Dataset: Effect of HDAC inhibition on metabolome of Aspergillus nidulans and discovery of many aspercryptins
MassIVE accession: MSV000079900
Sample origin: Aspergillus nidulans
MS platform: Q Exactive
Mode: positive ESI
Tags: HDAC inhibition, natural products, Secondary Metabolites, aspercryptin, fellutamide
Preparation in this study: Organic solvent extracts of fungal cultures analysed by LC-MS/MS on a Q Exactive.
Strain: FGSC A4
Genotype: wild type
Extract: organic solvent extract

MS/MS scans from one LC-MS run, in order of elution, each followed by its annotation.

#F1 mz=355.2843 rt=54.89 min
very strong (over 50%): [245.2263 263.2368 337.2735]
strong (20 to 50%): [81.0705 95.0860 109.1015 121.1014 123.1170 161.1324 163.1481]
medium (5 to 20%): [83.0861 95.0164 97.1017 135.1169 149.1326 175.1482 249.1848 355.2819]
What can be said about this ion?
C21H38O4, seen as [M+H]+: MG 18:2. (monoacylglycerol)

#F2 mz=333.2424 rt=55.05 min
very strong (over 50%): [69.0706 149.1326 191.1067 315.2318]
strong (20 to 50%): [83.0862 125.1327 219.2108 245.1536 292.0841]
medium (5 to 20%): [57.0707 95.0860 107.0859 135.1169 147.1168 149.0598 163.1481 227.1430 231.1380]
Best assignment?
Composition C21H33O3+; not identified further. Likely class: Prenol lipids. (p = 1.00)

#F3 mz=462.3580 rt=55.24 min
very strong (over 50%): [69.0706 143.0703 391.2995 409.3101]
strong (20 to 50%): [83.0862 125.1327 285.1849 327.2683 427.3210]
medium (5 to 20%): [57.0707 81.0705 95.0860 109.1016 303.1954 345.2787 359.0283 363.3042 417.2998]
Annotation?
Likely formula C28H44O4 ([M+NH4]+, ion C28H48NO4+). (p = 0.93).
Ranked candidates for C28H44O4 [M+NH4]+: 3beta,5alpha,9alpha-trihydroxyergosta-7,22-dien-6-one, CC(C)C(C)C=CC(C)C1CCC2C3=CC(=O)C4(O)CC(O)CCC4(C)C3(O)CCC21C (26%) | CC(C)C(C)C=CC(C)C1CCC2C3=CC(O)C45CC(O)CCC4(C)C3(CCC21C)OO5 (6%) | other (68%)

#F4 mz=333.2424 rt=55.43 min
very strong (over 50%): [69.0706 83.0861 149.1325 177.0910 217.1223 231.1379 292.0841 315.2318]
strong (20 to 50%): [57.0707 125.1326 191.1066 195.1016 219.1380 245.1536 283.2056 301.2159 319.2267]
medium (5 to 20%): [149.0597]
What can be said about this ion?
Likely formula C21H32O3 ([M+H]+, ion C21H33O3+). (p = 0.92).
Ranked candidates for C21H32O3 [M+H]+: Demethylincisterol A3, CC(C)C(C)C=CC(C)C1CCC2C3=CC(=O)OC3(O)CCC21C (5%) | Camphosterol A, CC(C=CC(C)C1CCC2C3=CC(=O)OC3CCC21C)C(C)CO (5%) | other (90%)

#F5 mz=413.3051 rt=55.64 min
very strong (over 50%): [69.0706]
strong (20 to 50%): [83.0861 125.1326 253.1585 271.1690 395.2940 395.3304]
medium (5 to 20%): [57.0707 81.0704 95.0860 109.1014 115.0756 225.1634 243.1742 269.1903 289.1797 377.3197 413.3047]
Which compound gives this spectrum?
Composition C27H41O3+; not identified further. (p = 0.98)
